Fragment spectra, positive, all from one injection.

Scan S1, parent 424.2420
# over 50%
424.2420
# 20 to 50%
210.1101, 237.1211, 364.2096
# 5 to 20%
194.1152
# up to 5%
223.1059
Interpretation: C19H35N3NaO6+; most likely C19H35N3O6 as [M+Na]+. No structure assigned. (p = 0.98). RT 6.1 min.
Peak assignments: 424.2420: C19H35N3NaO6+ (precursor); 364.2096: C18H31NNaO5+ loss of CH4N2O; 237.1211: C10H18N2NaO3+ loss of C9H17NO3; 210.1101: C9H17NNaO3+; 194.1152: C9H17NNaO2+

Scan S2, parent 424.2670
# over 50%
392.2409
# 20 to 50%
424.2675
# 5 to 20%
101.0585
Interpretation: C21H39NNaO6+; most likely C21H39NO6 as [M+Na]+. No structure assigned. (p = 0.95). RT 8.5 min.
Peak assignments: 424.2675: C21H39NNaO6+ (precursor); 392.2409: C20H35NNaO5+ loss of CH4O

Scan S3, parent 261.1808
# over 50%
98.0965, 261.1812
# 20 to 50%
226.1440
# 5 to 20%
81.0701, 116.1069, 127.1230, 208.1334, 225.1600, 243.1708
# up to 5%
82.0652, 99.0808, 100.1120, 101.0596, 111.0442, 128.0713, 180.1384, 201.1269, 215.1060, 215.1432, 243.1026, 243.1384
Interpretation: C12H25N2O4+; most likely C12H24N2O4 as [M+H]+. No structure assigned. (p = 0.83). RT 1.2 min.
Peak assignments: 261.1812: C12H25N2O4+ (precursor); 243.1708: C12H23N2O3+ loss of H2O; 226.1440: C12H20NO3+ loss of H2O + NH3; 225.1600: C12H21N2O2+ loss of 2 H2O; 208.1334: C12H18NO2+ loss of 2 H2O + NH3; 180.1384: C11H18NO+ loss of CH7NO3; 127.1230: C7H15N2+ loss of C5H10O4; 116.1069: C6H14NO+ loss of C6H11NO3; 98.0965: C6H12N+ loss of C6H13NO4; 82.0652: C5H8N+ loss of C7H17NO4; 81.0701: C6H9+ loss of C6H16N2O4

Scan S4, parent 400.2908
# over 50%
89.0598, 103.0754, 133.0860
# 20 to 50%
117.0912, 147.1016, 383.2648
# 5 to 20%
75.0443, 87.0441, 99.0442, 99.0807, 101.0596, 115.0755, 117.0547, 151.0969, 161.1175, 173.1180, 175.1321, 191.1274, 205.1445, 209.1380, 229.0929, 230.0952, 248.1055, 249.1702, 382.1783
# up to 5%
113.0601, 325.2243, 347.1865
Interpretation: C18H42NO8+; most likely C18H38O8 as [M+NH4]+. No structure assigned. (p = 0.93). RT 5.4 min.
Peak assignments: 383.2648: C18H39O8+ loss of NH3; 229.0929: C7H17O8+ loss of C11H25N; 209.1380: C9H21O5+ loss of C9H21NO3; 205.1445: C10H21O4+ loss of C8H21NO4; 191.1274: C9H19O4+; 175.1321: C9H19O3+; 173.1180: C9H17O3+; 161.1175: C8H17O3+; 151.0969: C6H15O4+; 147.1016: C7H15O3+; 133.0860: C6H13O3+; 117.0912: C6H13O2+; 117.0547: C5H9O3+; 115.0755: C6H11O2+; 113.0601: C6H9O2+; 103.0754: C5H11O2+; 101.0596: C5H9O2+; 99.0807: C6H11O+; 99.0442: C5H7O2+; 89.0598: C4H9O2+; 87.0441: C4H7O2+; 75.0443: C3H7O2+

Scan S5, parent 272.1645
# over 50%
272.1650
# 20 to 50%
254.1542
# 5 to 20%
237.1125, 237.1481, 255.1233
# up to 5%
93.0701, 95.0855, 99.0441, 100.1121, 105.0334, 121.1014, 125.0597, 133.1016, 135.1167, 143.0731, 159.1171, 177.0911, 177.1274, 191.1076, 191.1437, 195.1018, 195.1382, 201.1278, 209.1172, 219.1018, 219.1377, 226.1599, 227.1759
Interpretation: The ion is C17H22NO2+. (p = 0.96). RT 5.3 min.
Peak assignments: 272.1650: C17H22NO2+ (precursor); 254.1542: C17H20NO+ loss of H2O; 226.1599: C16H20N+ loss of CH2O2; 219.1377: C14H19O2+ loss of C3H3N; 201.1278: C14H17O+ loss of C3H5NO; 195.1382: C12H19O2+ loss of C5H3N; 191.1437: C13H19O+ loss of C4H3NO; 191.1076: C12H15O2+ loss of C5H7N; 177.1274: C12H17O+ loss of C5H5NO; 177.0911: C11H13O2+ loss of C6H9N; 159.1171: C12H15+ loss of C5H7NO2; 135.1167: C10H15+ loss of C7H7NO2; 133.1016: C10H13+ loss of C7H9NO2; 125.0597: C7H9O2+ loss of C10H13N; 121.1014: C9H13+ loss of C8H9NO2; 105.0334: C7H5O+ loss of C10H17NO; 100.1121: C6H14N+ loss of C11H8O2; 99.0441: C5H7O2+ loss of C12H15N; 95.0855: C7H11+ loss of C10H11NO2; 93.0701: C7H9+ loss of C10H13NO2

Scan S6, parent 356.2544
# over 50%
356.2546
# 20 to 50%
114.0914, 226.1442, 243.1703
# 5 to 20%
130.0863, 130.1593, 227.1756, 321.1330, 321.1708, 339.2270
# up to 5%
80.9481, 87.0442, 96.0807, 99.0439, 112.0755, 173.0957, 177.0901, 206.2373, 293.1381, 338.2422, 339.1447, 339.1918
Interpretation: The ion is C18H34N3O4+. (p = 0.99). RT 2.8 min.
Peak assignments: 356.2546: C18H34N3O4+ (precursor); 339.2270: C18H31N2O4+ loss of NH3; 243.1703: C12H23N2O3+ loss of C6H11NO; 227.1756: C12H23N2O2+ loss of C6H11NO2; 226.1442: C12H20NO3+ loss of C6H14N2O; 173.0957: C12H13O+ loss of C6H21N3O3; 130.1593: C8H20N+; 130.0863: C6H12NO2+; 114.0914: C6H12NO+; 112.0755: C6H10NO+; 99.0439: C5H7O2+; 96.0807: C6H10N+; 87.0442: C4H7O2+

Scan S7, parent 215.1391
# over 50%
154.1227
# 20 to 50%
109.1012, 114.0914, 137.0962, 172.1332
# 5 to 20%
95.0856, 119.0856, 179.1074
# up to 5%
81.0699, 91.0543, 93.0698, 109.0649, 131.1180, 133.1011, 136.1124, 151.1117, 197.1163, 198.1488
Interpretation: C10H19N2O3+; most likely C10H18N2O3 as [M+H]+. No structure assigned. (p = 0.91). RT 4.2 min.
Peak assignments: 172.1332: C9H18NO2+ loss of HNCO; 154.1227: C9H16NO+ loss of CH3NO2; 137.0962: C9H13O+ loss of CH6N2O2; 119.0856: C9H11+ loss of CH8N2O3; 114.0914: C6H12NO+ loss of C4H7NO2; 109.1012: C8H13+ loss of C2H6N2O3; 95.0856: C7H11+ loss of C3H8N2O3; 93.0698: C7H9+ loss of C3H10N2O3
Ranked candidates for C10H18N2O3 [M+H]+: Dethiobiotin, CC1NC(=O)NC1CCCCCC(=O)O (33%); 2-[1-[(carbamoylamino)methyl]cyclohexyl]acetic acid, NC(=O)NCC1(CC(=O)O)CCCCC1 (4%); something else (63%)

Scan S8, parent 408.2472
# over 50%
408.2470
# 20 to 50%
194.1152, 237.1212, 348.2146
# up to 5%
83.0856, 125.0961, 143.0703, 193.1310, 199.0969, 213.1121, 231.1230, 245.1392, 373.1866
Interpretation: C19H35N3NaO5+; most likely C19H35N3O5 as [M+Na]+. No structure assigned. (p = 0.94). RT 6.5 min.
Peak assignments: 408.2470: C19H35N3NaO5+ (precursor); 348.2146: C18H31NNaO4+ loss of CH4N2O; 245.1392: C12H21O5+ loss of C7H14N3Na; 237.1212: C10H18N2NaO3+ loss of C9H17NO2; 213.1121: C11H17O4+ loss of C8H18N3NaO; 194.1152: C9H17NNaO2+; 193.1310: C9H18N2NaO+

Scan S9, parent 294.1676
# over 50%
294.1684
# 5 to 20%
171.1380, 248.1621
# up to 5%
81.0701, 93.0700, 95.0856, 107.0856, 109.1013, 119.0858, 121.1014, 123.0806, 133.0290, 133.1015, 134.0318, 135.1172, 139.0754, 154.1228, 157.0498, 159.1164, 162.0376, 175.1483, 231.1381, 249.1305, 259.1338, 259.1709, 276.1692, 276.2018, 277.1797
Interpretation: The ion is C14H25NNaO4+. Another ion of the same compound would help confirm this. (p = 0.95). RT 8.7 min.
Peak assignments: 294.1684: C14H25NNaO4+ (precursor); 248.1621: C13H23NNaO2+ loss of CH2O2; 175.1483: C13H19+ loss of CH6NNaO4; 171.1380: C10H19O2+ loss of C4H6NNaO2; 159.1164: C12H15+ loss of C2H10NNaO4; 157.0498: C7H9O4+ loss of C7H16NNa; 154.1228: C9H16NO+ loss of C5H9NaO3; 139.0754: C8H11O2+ loss of C6H14NNaO2; 135.1172: C10H15+ loss of C4H10NNaO4; 133.1015: C10H13+ loss of C4H12NNaO4; 133.0290: C8H5O2+ loss of C6H20NNaO2; 123.0806: C8H11O+ loss of C6H14NNaO3; 121.1014: C9H13+ loss of C5H12NNaO4; 119.0858: C9H11+ loss of C5H14NNaO4; 109.1013: C8H13+ loss of C6H12NNaO4; 107.0856: C8H11+ loss of C6H14NNaO4; 95.0856: C7H11+ loss of C7H14NNaO4; 93.0700: C7H9+; 81.0701: C6H9+

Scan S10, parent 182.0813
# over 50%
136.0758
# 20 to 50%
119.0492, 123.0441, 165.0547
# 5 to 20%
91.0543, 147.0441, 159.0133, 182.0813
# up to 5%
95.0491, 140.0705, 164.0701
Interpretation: Level 2: Tyrosine | C9H11NO3 | [M+H]+ | C(=O)(O)C(N)Cc1ccc(O)cc1. (Organic acids and derivatives / Carboxylic acids and derivatives). RT 0.9 min.
Peak assignments: 182.0813: C9H12NO3+ (precursor); 165.0547: C9H9O3+ loss of NH3; 147.0441: C9H7O2+ loss of H2O + NH3; 136.0758: C8H10NO+ loss of CH2O2; 123.0441: C7H7O2+ loss of C2H5NO; 119.0492: C8H7O+ loss of CH5NO2; 95.0491: C6H7O+ loss of C3H5NO2; 91.0543: C7H7+ loss of C2H5NO3

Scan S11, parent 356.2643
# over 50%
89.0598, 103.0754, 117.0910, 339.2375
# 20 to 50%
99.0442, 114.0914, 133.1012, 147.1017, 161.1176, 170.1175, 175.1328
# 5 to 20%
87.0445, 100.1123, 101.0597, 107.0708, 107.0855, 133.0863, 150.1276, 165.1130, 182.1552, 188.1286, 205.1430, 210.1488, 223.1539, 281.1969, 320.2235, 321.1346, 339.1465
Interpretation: The ion is C16H38NO7+. Likely class: Organooxygen compounds. (p = 1.00). RT 5.1 min.
Peak assignments: 339.2375: C16H35O7+ loss of NH3; 281.1969: C13H29O6+ loss of C3H9NO; 223.1539: C10H23O5+ loss of C6H15NO2; 188.1286: C9H18NO3+ loss of C7H20O4; 175.1328: C9H19O3+ loss of C7H19NO4; 170.1175: C9H16NO2+ loss of C7H22O5; 165.1130: C7H17O4+ loss of C9H21NO3; 161.1176: C8H17O3+ loss of C8H21NO4; 150.1276: C10H16N+; 147.1017: C7H15O3+; 133.1012: C10H13+; 133.0863: C6H13O3+; 117.0910: C6H13O2+; 107.0855: C8H11+; 107.0708: C4H11O3+; 103.0754: C5H11O2+; 101.0597: C5H9O2+; 99.0442: C5H7O2+; 89.0598: C4H9O2+; 87.0445: C4H7O2+

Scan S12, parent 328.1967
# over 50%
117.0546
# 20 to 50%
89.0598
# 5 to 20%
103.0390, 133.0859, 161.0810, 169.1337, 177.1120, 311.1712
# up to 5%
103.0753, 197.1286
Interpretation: C13H30NO8+; most likely C13H26O8 as [M+NH4]+. No structure assigned. (p = 0.99). RT 3.7 min.
Peak assignments: 311.1712: C13H27O8+ loss of NH3; 177.1120: C8H17O4+ loss of C5H13NO4; 161.0810: C7H13O4+ loss of C6H17NO4; 133.0859: C6H13O3+ loss of C7H17NO5; 117.0546: C5H9O3+; 103.0753: C5H11O2+; 103.0390: C4H7O3+; 89.0598: C4H9O2+
Ranked candidates for C13H26O8 [M+NH4]+: O=COCCOCCOCCOCCOCCOCCO (45%); COC(=O)COCCOCCOCCOCCOCCO (11%); something else (44%)

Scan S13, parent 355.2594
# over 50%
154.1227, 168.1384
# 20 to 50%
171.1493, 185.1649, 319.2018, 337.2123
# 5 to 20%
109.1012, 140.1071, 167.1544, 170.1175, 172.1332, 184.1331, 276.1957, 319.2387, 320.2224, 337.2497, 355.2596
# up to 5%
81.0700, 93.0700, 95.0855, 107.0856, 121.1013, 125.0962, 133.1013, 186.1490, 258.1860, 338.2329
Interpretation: C19H35N2O4+; most likely C19H34N2O4 as [M+H]+. No structure assigned. (p = 0.84). RT 6.9 min.
Peak assignments: 355.2596: C19H35N2O4+ (precursor); 338.2329: C19H32NO4+ loss of NH3; 337.2497: C19H33N2O3+ loss of H2O; 320.2224: C19H30NO3+ loss of H2O + NH3; 319.2387: C19H31N2O2+ loss of 2 H2O; 276.1957: C17H26NO2+ loss of C2H9NO2; 258.1860: C17H24NO+ loss of C2H11NO3; 185.1649: C10H21N2O+ loss of C9H14O3; 184.1331: C10H18NO2+ loss of C9H17NO2; 172.1332: C9H18NO2+ loss of C10H17NO2; 171.1493: C9H19N2O+ loss of C10H16O3; 170.1175: C9H16NO2+ loss of C10H19NO2; 168.1384: C10H18NO+ loss of C9H17NO3; 167.1544: C10H19N2+ loss of C9H16O4; 154.1227: C9H16NO+; 140.1071: C8H14NO+; 133.1013: C10H13+; 121.1013: C9H13+; 109.1012: C8H13+; 81.0700: C6H9+

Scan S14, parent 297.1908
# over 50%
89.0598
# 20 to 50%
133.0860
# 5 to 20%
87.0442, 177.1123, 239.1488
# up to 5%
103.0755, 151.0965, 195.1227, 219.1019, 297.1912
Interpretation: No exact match. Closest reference: Tetraethyleneglycol monobutyl ether, CCCCOCCOCCOCCOCCO ([M+H]+ 251.1853), shifted by +46.0055 (+CH2O2). Ion C13H29O7+, neutral C13H28O7. Treat the relationship as a lead only. RT 3.5 min.
Peak assignments: 297.1912: C13H29O7+ (precursor); 195.1227: C8H19O5+ loss of C5H10O2; 177.1123: C8H17O4+ loss of C5H12O3; 151.0965: C6H15O4+ loss of C7H14O3; 133.0860: C6H13O3+ loss of C7H16O4; 103.0755: C5H11O2+ loss of C8H18O5; 89.0598: C4H9O2+; 87.0442: C4H7O2+

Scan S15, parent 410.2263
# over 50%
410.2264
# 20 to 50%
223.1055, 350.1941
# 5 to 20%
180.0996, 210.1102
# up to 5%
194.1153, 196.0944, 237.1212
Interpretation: C18H33N3NaO6+; most likely C18H33N3O6 as [M+Na]+. No structure assigned. (p = 0.97). RT 5.6 min.
Peak assignments: 410.2264: C18H33N3NaO6+ (precursor); 350.1941: C17H29NNaO5+ loss of CH4N2O; 237.1212: C10H18N2NaO3+ loss of C8H15NO3; 223.1055: C9H16N2NaO3+ loss of C9H17NO3; 210.1102: C9H17NNaO3+; 196.0944: C8H15NNaO3+; 194.1153: C9H17NNaO2+; 180.0996: C8H15NNaO2+

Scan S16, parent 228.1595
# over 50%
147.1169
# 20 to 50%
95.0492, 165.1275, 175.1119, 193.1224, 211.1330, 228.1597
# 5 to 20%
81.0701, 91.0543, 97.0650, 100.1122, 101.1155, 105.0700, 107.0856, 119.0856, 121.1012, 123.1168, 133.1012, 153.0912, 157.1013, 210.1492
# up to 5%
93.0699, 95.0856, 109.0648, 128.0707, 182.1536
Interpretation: Level 3: related to the [M+H]+ ion of a known compound, NC(CCCCCC(=O)O)CCCCC(=O)O, with -H2O (-18.0106 Da). That gives C12H22NO3+. The formula is firmer than the structure. RT 5.6 min.
Peak assignments: 228.1597: C12H22NO3+ (precursor); 211.1330: C12H19O3+ loss of NH3; 193.1224: C12H17O2+ loss of H2O + NH3; 175.1119: C12H15O+ loss of 2 H2O + NH3; 165.1275: C11H17O+ loss of CH5NO2; 157.1013: C12H13+ loss of H9NO3; 147.1169: C11H15+ loss of CH7NO3; 133.1012: C10H13+ loss of C2H9NO3; 123.1168: C9H15+ loss of C3H7NO3; 121.1012: C9H13+ loss of C3H9NO3; 119.0856: C9H11+ loss of C3H11NO3; 109.0648: C7H9O+ loss of C5H13NO2; 107.0856: C8H11+ loss of C4H11NO3; 105.0700: C8H9+ loss of C4H13NO3; 97.0650: C6H9O+ loss of C6H13NO2; 95.0856: C7H11+ loss of C5H11NO3; 95.0492: C6H7O+ loss of C6H15NO2; 93.0699: C7H9+ loss of C5H13NO3; 91.0543: C7H7+ loss of C5H15NO3; 81.0701: C6H9+ loss of C6H13NO3

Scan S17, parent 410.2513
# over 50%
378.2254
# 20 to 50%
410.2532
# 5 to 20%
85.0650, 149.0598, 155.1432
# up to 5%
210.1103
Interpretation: The ion is C20H37NNaO6+. Another ion of the same compound would help confirm this. (p = 0.93). RT 8.3 min.
Peak assignments: 410.2532: C20H37NNaO6+ (precursor); 378.2254: C19H33NNaO5+ loss of CH4O; 210.1103: C9H17NNaO3+; 155.1432: C10H19O+; 149.0598: C9H9O2+; 85.0650: C5H9O+

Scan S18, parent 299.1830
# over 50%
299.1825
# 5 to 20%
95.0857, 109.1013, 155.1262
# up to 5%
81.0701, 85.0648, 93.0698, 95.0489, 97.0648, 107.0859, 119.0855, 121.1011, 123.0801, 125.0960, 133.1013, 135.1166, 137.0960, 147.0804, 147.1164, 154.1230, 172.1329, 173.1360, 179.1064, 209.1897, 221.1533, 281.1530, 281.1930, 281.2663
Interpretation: C14H28NaO5+; most likely C14H28O5 as [M+Na]+. No structure assigned. Another ion of the same compound would help confirm this. (p = 0.91). RT 8.8 min.
Peak assignments: 299.1825: C14H28NaO5+ (precursor); 221.1533: C14H21O2+ loss of H7NaO3; 179.1064: C11H15O2+ loss of C3H13NaO3; 147.1164: C11H15+ loss of C3H13NaO5; 147.0804: C10H11O+ loss of C4H17NaO4; 137.0960: C9H13O+ loss of C5H15NaO4; 135.1166: C10H15+ loss of C4H13NaO5; 133.1013: C10H13+ loss of C4H15NaO5; 125.0960: C8H13O+ loss of C6H15NaO4; 123.0801: C8H11O+ loss of C6H17NaO4; 121.1011: C9H13+ loss of C5H15NaO5; 119.0855: C9H11+ loss of C5H17NaO5; 109.1013: C8H13+ loss of C6H15NaO5; 107.0859: C8H11+ loss of C6H17NaO5; 97.0648: C6H9O+; 95.0857: C7H11+; 95.0489: C6H7O+; 93.0698: C7H9+; 85.0648: C5H9O+; 81.0701: C6H9+

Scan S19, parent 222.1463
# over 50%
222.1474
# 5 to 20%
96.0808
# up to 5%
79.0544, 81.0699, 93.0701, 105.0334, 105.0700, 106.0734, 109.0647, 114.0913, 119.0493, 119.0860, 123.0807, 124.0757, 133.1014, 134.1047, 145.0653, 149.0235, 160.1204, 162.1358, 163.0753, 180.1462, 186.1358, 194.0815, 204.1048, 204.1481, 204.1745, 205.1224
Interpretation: The ion is C11H21NNaO2+. Another ion of the same compound would help confirm this. (p = 0.94). RT 6.4 min.
Peak assignments: 222.1474: C11H21NNaO2+ (precursor); 133.1014: C10H13+ loss of CH8NNaO2; 124.0757: C7H10NO+ loss of C4H11NaO; 123.0807: C8H11O+ loss of C3H10NNaO; 119.0860: C9H11+ loss of C2H10NNaO2; 114.0913: C6H12NO+ loss of C5H9NaO; 109.0647: C7H9O+ loss of C4H12NNaO; 105.0700: C8H9+ loss of C3H12NNaO2; 96.0808: C6H10N+ loss of C5H11NaO2; 93.0701: C7H9+ loss of C4H12NNaO2; 81.0699: C6H9+ loss of C5H12NNaO2; 79.0544: C6H7+ loss of C5H14NNaO2

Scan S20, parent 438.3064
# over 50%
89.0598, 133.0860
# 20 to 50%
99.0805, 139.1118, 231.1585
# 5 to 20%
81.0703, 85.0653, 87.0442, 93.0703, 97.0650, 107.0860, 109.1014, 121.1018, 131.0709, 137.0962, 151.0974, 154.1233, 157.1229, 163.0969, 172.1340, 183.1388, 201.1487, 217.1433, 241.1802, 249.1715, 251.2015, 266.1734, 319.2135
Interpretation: C21H44NO8+; most likely C21H40O8 as [M+NH4]+. No structure assigned. (p = 0.98). RT 8.4 min.
Peak assignments: 231.1585: C12H23O4+; 217.1433: C11H21O4+; 201.1487: C11H21O3+; 183.1388: C11H19O2+; 172.1340: C9H18NO2+; 163.0969: C7H15O4+; 157.1229: C9H17O2+; 154.1233: C9H16NO+; 151.0974: C6H15O4+; 139.1118: C9H15O+; 137.0962: C9H13O+; 133.0860: C6H13O3+; 131.0709: C6H11O3+; 121.1018: C9H13+; 109.1014: C8H13+; 107.0860: C8H11+; 99.0805: C6H11O+; 97.0650: C6H9O+; 93.0703: C7H9+; 89.0598: C4H9O2+; 87.0442: C4H7O2+; 85.0653: C5H9O+; 81.0703: C6H9+

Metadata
Source given for the study: environmental samples
MS platform: Q Exactive
Study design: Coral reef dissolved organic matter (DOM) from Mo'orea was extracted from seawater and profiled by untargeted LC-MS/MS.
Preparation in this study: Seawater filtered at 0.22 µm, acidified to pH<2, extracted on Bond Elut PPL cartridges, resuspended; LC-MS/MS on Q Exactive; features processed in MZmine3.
Material: seawater DOM (PPL extract)
Setting: coral reef, Mo'orea
Method: Q Exactive LC-MS/MS, PPL extract
Title: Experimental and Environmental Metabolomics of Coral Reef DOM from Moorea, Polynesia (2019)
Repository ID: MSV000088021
